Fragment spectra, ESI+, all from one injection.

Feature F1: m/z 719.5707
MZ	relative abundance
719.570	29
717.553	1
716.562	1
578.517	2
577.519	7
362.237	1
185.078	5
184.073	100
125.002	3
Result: Likely formula C39H79N2O7P ([M+H]+, ion C39H80N2O7P+). Retention time: 604 s.
Assigned peaks: m/z 184.073 C5H15NO4P+; m/z 719.570 C39H80N2O7P+ precursor

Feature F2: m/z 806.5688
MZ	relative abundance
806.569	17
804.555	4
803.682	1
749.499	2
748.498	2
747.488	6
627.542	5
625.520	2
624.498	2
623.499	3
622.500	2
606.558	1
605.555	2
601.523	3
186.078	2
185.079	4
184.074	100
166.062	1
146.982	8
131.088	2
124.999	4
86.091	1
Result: Likely formula C46H80NO8P ([M+H]+, ion C46H81NO8P+). Class: Glycerophospholipids. Retention time: 605 s.
Assigned peaks: m/z 124.999 C2H6O4P+; m/z 184.074 C5H15NO4P+; m/z 806.569 C46H81NO8P+ precursor

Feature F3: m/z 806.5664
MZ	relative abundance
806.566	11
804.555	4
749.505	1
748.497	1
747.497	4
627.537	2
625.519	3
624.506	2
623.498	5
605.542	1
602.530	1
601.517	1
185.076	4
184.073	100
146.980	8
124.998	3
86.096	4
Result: Likely formula C46H80NO8P ([M+H]+, ion C46H81NO8P+). Class: Glycerophospholipids. Retention time: 607 s.
Assigned peaks: m/z 184.073 C5H15NO4P+; m/z 747.497 C43H72O8P+ loss of C3H9N; m/z 806.566 C46H81NO8P+ precursor

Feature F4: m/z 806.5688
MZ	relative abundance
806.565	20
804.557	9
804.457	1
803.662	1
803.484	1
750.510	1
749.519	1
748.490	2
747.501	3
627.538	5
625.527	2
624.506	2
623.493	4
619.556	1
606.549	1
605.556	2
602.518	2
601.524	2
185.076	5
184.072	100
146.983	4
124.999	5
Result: Likely formula C46H80NO8P ([M+H]+, ion C46H81NO8P+). Class: Glycerophospholipids. Retention time: 608 s.
Assigned peaks: m/z 124.999 C2H6O4P+; m/z 184.072 C5H15NO4P+; m/z 806.565 C46H81NO8P+ precursor

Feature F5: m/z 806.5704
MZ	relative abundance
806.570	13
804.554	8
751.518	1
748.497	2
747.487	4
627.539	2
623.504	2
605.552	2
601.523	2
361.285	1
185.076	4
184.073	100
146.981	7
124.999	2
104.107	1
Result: Likely formula C46H80NO8P ([M+H]+, ion C46H81NO8P+). Class: Glycerophospholipids. Retention time: 609 s.
Assigned peaks: m/z 184.073 C5H15NO4P+; m/z 806.570 C46H81NO8P+ precursor

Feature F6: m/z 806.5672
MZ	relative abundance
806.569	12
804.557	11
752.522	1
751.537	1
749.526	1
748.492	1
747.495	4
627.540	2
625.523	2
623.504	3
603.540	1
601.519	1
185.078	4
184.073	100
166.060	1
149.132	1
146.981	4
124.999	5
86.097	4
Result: Likely formula C46H80NO8P ([M+H]+, ion C46H81NO8P+). Class: Glycerophospholipids. Retention time: 611 s.
Assigned peaks: m/z 86.097 C5H12N+; m/z 124.999 C2H6O4P+; m/z 184.073 C5H15NO4P+; m/z 806.569 C46H81NO8P+ precursor

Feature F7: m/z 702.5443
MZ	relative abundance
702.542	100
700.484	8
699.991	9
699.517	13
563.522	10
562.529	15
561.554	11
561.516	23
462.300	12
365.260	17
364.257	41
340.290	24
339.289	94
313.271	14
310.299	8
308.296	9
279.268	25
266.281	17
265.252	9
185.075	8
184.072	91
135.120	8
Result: Ion formula C39H77NO7P+; adduct and structure open. Class: Glycerophospholipids. Retention time: 614 s.
Assigned peaks: m/z 184.072 C5H15NO4P+; m/z 265.252 C18H33O+; m/z 266.281 C18H36N+; m/z 279.268 C19H35O+; m/z 308.296 C20H38NO+; m/z 313.271 C19H37O3+; m/z 339.289 C21H39O3+; m/z 462.300 C23H45NO6P+; m/z 562.529 C33H73NO3P+ loss of C6H4O4; m/z 702.542 C39H77NO7P+ precursor

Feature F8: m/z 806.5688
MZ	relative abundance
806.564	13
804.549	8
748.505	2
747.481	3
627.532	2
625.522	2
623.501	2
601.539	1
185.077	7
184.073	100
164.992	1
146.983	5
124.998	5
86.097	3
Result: Likely formula C46H80NO8P ([M+H]+, ion C46H81NO8P+). Class: Glycerophospholipids. Retention time: 614 s.
Assigned peaks: m/z 124.998 C2H6O4P+; m/z 146.983 C4H4O4P+; m/z 184.073 C5H15NO4P+; m/z 806.564 C46H81NO8P+ precursor

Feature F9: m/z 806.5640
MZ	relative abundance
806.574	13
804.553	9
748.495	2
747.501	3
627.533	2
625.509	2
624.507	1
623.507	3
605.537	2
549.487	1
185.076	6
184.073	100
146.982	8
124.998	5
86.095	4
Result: Likely formula C46H80NO8P ([M+H]+, ion C46H81NO8P+). Class: Glycerophospholipids. Retention time: 616 s.
Assigned peaks: m/z 86.095 C5H12N+; m/z 124.998 C2H6O4P+; m/z 184.073 C5H15NO4P+; m/z 806.574 C46H81NO8P+ precursor

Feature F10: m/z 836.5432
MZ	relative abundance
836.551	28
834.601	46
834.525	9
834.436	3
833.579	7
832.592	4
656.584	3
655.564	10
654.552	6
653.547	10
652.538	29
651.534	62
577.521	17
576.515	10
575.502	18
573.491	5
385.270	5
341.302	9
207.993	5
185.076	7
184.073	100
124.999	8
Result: Likely formula C46H78NO10P ([M+H]+, ion C46H79NO10P+). Class: Glycerophospholipids. Retention time: 617 s.
Assigned peaks: m/z 124.999 C2H6O4P+; m/z 184.073 C5H15NO4P+; m/z 341.302 C21H41O3+; m/z 575.502 C37H67O4+; m/z 653.547 C43H73O4+ loss of C3H6NO6P; m/z 655.564 C43H75O4+ loss of C3H4NO6P; m/z 836.551 C46H79NO10P+ precursor

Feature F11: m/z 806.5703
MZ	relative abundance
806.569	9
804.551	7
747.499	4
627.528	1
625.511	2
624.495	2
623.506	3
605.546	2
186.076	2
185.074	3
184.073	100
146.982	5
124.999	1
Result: Likely formula C46H80NO8P ([M+H]+, ion C46H81NO8P+). Class: Glycerophospholipids. Retention time: 617 s.
Assigned peaks: m/z 184.073 C5H15NO4P+; m/z 806.569 C46H81NO8P+ precursor

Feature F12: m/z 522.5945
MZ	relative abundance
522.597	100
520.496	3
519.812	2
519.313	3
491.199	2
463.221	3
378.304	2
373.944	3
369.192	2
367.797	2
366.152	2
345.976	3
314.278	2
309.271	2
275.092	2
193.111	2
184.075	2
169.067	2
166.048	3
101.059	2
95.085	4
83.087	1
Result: No confident match or formula. Retention time: 618 s.

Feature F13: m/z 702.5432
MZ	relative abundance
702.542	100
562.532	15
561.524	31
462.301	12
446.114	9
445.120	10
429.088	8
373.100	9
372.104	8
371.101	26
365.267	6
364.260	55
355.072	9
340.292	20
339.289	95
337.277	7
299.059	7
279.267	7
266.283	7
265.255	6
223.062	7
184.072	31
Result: Ion formula C39H77NO7P+; adduct and structure open. Class: Glycerophospholipids. Retention time: 619 s.
Assigned peaks: m/z 184.072 C5H15NO4P+; m/z 266.283 C18H36N+; m/z 279.267 C19H35O+; m/z 339.289 C21H39O3+; m/z 365.267 C22H37O4+; m/z 561.524 C37H69O3+ loss of C2H8NO4P; m/z 562.532 C33H73NO3P+ loss of C6H4O4

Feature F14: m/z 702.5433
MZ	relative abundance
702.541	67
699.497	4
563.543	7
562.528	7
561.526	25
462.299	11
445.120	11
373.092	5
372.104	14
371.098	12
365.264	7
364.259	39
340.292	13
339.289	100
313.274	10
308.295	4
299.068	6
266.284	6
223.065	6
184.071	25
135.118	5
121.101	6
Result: Ion formula C39H77NO7P+; adduct and structure open. Class: Glycerophospholipids. Retention time: 620 s.
Assigned peaks: m/z 121.101 C9H13+; m/z 184.071 C5H15NO4P+; m/z 266.284 C18H36N+; m/z 308.295 C20H38NO+; m/z 313.274 C19H37O3+; m/z 339.289 C21H39O3+; m/z 364.259 C18H39NO4P+; m/z 462.299 C23H45NO6P+; m/z 561.526 C37H69O3+ loss of C2H8NO4P; m/z 563.543 C37H71O3+ loss of C2H6NO4P; m/z 702.541 C39H77NO7P+ precursor

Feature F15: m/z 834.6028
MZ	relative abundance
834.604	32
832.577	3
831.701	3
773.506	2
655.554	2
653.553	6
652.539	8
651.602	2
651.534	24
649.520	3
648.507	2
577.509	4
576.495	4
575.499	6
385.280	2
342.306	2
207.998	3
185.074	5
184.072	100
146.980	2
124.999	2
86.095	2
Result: Lipid PC 40:6 (C48H84NO8P, [M+H]+); chains and positions are not fixed. Retention time: 620 s.
Assigned peaks: m/z 184.072 C5H15NO4P+; m/z 575.499 C37H67O4+; m/z 653.553 C43H73O4+ loss of C5H12NO4P; m/z 834.604 C48H85NO8P+ precursor

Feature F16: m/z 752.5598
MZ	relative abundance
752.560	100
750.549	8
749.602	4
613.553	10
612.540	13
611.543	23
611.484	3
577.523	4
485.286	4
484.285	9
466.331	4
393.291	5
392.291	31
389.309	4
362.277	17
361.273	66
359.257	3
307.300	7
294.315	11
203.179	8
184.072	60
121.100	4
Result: Ion formula C43H79NO7P+; adduct and structure open. Class: Glycerophospholipids. Retention time: 621 s.
Assigned peaks: m/z 121.100 C9H13+; m/z 184.072 C5H15NO4P+; m/z 203.179 C15H23+; m/z 294.315 C20H40N+; m/z 307.300 C21H39O+; m/z 359.257 C23H35O3+; m/z 361.273 C23H37O3+; m/z 466.331 C23H49NO6P+; m/z 484.285 C25H43NO6P+; m/z 611.543 C41H71O3+ loss of C2H8NO4P; m/z 613.553 C41H73O3+ loss of C2H6NO4P; m/z 752.560 C43H79NO7P+ precursor

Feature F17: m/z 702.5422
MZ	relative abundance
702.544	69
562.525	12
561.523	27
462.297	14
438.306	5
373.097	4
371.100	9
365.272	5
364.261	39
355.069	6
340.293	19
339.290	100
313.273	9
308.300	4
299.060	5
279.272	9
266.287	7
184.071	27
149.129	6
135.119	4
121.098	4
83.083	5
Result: Ion formula C39H77NO7P+; adduct and structure open. Class: Glycerophospholipids. Retention time: 621 s.
Assigned peaks: m/z 313.273 C19H37O3+; m/z 339.290 C21H39O3+; m/z 462.297 C23H45NO6P+; m/z 561.523 C37H69O3+ loss of C2H8NO4P; m/z 702.544 C39H77NO7P+ precursor

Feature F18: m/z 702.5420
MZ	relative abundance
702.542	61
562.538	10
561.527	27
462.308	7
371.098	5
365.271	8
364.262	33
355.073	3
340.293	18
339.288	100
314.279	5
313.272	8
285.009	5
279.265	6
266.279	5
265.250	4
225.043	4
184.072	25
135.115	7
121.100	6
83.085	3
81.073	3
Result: Ion formula C39H77NO7P+; adduct and structure open. Class: Glycerophospholipids. Retention time: 622 s.
Assigned peaks: m/z 121.100 C9H13+; m/z 184.072 C5H15NO4P+; m/z 265.250 C18H33O+; m/z 313.272 C19H37O3+; m/z 339.288 C21H39O3+; m/z 561.527 C37H69O3+ loss of C2H8NO4P; m/z 702.542 C39H77NO7P+ precursor

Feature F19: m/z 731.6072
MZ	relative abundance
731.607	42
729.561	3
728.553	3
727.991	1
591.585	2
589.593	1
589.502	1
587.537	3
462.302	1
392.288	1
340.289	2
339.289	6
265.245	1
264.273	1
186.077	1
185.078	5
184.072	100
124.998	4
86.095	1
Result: Fragments are those of a sphingomyelin. Mass fits SM 36:1;O2, C41H83N2O6P, as [M+H]+. Sum composition; the individual chains are not resolved. Retention time: 624 s.
Assigned peaks: m/z 124.998 C4HN2O3+; m/z 184.072 C5H15NO4P+; m/z 731.607 C41H84N2O6P+ precursor

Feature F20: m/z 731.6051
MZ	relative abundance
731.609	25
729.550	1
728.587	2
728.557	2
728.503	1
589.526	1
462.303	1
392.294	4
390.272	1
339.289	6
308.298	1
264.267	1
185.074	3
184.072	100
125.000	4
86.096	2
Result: Level 3: SM 36:1;O2 | C41H83N2O6P | [M+H]+. Retention time: 626 s.
Assigned peaks: m/z 184.072 C5H15NO4P+; m/z 731.609 C41H84N2O6P+ precursor

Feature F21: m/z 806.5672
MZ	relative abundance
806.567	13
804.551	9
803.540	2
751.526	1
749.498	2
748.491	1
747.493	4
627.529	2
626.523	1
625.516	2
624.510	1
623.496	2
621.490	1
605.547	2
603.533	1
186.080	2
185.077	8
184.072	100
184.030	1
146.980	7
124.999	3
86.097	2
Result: Likely formula C46H80NO8P ([M+H]+, ion C46H81NO8P+). Class: Glycerophospholipids. Retention time: 627 s.
Assigned peaks: m/z 184.072 C5H15NO4P+; m/z 806.567 C46H81NO8P+ precursor

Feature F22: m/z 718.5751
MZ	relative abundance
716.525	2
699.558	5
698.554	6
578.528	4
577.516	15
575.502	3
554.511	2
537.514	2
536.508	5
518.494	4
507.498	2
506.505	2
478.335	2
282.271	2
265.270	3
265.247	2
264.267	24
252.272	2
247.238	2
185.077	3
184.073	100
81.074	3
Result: ether phosphatidylcholine; PC O-32:1; C40H80NO7P; [M+H]+. Only the total of carbons and double bonds is known. Retention time: 630 s.
Assigned peaks: m/z 184.073 C5H15NO4P+; m/z 264.267 C18H34N+; m/z 577.516 C37H69O4+ loss of C3H12NO3P

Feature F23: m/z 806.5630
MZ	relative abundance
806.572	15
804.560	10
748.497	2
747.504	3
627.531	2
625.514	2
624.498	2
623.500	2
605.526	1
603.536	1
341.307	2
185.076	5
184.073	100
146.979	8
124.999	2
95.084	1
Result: Likely formula C46H80NO8P ([M+H]+, ion C46H81NO8P+). Class: Glycerophospholipids. Retention time: 631 s.
Assigned peaks: m/z 184.073 C5H15NO4P+; m/z 806.572 C46H81NO8P+ precursor

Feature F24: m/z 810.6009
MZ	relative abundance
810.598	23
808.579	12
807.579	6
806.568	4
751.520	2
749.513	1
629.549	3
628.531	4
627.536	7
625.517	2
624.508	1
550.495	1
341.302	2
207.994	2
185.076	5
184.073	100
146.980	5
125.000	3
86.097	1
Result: Likely formula C46H84NO8P ([M+H]+, ion C46H85NO8P+). Class: Glycerophospholipids. Retention time: 635 s.
Assigned peaks: m/z 184.073 C5H15NO4P+; m/z 628.531 C40H70NO4+ loss of C6H15O4P; m/z 810.598 C46H85NO8P+ precursor

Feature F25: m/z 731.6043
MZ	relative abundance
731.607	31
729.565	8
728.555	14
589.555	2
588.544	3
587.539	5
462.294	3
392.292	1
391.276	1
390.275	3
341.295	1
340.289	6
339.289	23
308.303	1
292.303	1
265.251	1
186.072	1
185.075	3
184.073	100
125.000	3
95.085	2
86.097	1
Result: [M+H]+ of SM 36:1;O2, C41H83N2O6P (rule-based lipid annotation). Retention time: 639 s.
Assigned peaks: m/z 184.073 C5H15NO4P+; m/z 731.607 C41H84N2O6P+ precursor

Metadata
Organism: Mus musculus
Acquired on: maXis
Study: CalTech murine model autism study
Tags: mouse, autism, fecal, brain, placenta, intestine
